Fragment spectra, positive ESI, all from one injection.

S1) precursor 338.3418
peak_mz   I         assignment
57.0699   5         C4H9+
69.0699   6         C5H9+
71.0855   4         C5H11+
81.0699   3         C6H9+
83.0855   7         C6H11+
95.0855   4         C7H11+
97.1012   6         C7H13+
109.1012  3         C8H13+
111.1169  3         C8H15+
114.0913  3         C6H12NO+
135.1169  3         C10H15+
303.3046  7         C22H39+
321.3151  12        C22H41O+
338.3419  100       C22H44NO+ precursor
Which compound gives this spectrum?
The ion is C22H44NO+. Likely class: Fatty Acyls. May be an in-source fragment. Estimated probability 1.00.

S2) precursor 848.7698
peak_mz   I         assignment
93.0698   16        C7H9+
95.0855   31        C7H11+
547.4714  20        C35H63O4+
549.4873  56        C35H65O4+
575.5027  69        C37H67O4+
576.5060  15
577.5182  100       C37H69O4+
Which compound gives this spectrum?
Level 3: TG 50:2 | C53H98O6 | [M+NH4]+. Only the total of carbons and double bonds is known.

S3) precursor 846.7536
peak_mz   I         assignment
95.0855   8         C7H11+
121.1012  5         C9H13+
547.4720  41        C35H63O4+
575.5032  100       C37H67O4+
576.5067  6
846.7532  56        C53H100NO6+ precursor
Best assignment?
[M+NH4]+ of TG 50:3, C53H96O6 (rule-based lipid annotation).

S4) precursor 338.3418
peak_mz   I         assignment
55.0543   30        C4H7+
57.0699   45        C4H9+
67.0543   11        C5H7+
69.0699   49        C5H9+
71.0856   20        C5H11+
81.0699   18        C6H9+
83.0855   38        C6H11+
93.0699   11        C7H9+
95.0855   19        C7H11+
97.1011   27        C7H13+
100.0758  11        C5H10NO+
303.3045  16        C22H39+
321.3151  25        C22H41O+
338.3419  100       C22H44NO+ precursor
Identity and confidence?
C22H43NO, seen as [M+H]+: FA 22:1 amide. The chain is known only by its carbons and double bonds. Belongs to fatty acid amide.

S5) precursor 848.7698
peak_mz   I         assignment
93.0698   13        C7H9+
95.0854   26        C7H11+
547.4709  19        C35H63O4+
549.4872  58        C35H65O4+
575.5029  66        C37H67O4+
577.5181  100       C37H69O4+
What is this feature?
[M+NH4]+ of TG 50:2, C53H98O6 (rule-based lipid annotation).

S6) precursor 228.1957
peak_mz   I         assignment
95.0856   71        C7H11+
175.1482  66        C13H19+
193.1588  60        C13H21O+
228.1965  100       C13H26NO2+ precursor
What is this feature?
The ion is C13H26NO2+. Estimated probability 1.00.

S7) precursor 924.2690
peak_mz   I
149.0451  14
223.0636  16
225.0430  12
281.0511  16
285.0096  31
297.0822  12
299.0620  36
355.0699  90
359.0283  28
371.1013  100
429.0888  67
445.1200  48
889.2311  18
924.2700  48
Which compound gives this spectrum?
Unassigned.

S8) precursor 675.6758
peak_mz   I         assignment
83.0855   4         C6H11+
95.0855   2
97.1012   4         C7H13+
109.1013  2
303.3046  4
321.3152  7         C22H41O+
338.3419  100       C22H44NO+
339.3451  5
675.6681  2
Which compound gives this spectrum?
The ion is C44H87N2O2+. Likely class: Fatty Acyls. Estimated probability 0.99.

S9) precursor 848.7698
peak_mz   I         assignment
93.0699   18        C7H9+
95.0855   36        C7H11+
547.4722  20        C35H63O4+
549.4874  61        C35H65O4+
575.5029  73        C37H67O4+
577.5186  100       C37H69O4+
Annotation?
triacylglycerol; TG 50:2; C53H98O6; [M+NH4]+.

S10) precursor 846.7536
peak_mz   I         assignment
93.0699   2
94.0851   3
95.0854   6         C7H11+
97.1010   4
109.1010  3
121.1013  4         C9H13+
135.1169  4
237.2208  2
547.4719  39        C35H63O4+
548.4778  2
575.5032  100       C37H67O4+
576.5065  6
829.7239  3
846.7535  70        C53H100NO6+ precursor
Identity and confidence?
Level 3: TG 50:3 | C53H96O6 | [M+NH4]+. Sum composition; the individual chains are not resolved.

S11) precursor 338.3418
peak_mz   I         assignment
55.0543   30        C4H7+
57.0699   39        C4H9+
69.0699   45        C5H9+
71.0855   18        C5H11+
81.0699   19        C6H9+
83.0855   33        C6H11+
95.0856   17        C7H11+
97.1012   23        C7H13+
303.3051  14        C22H39+
321.3156  24        C22H41O+
338.3418  100       C22H44NO+ precursor
Identity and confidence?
The ion is C22H44NO+. May be an in-source fragment. Estimated probability 1.00.

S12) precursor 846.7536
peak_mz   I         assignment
95.0855   8         C7H11+
547.4718  38        C35H63O4+
575.5029  100       C37H67O4+
846.7529  56        C53H100NO6+ precursor
Identity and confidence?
Likely formula C53H96O6 ([M+NH4]+, ion C53H100NO6+). Likely class: Glycerolipids. Estimated probability 0.90.
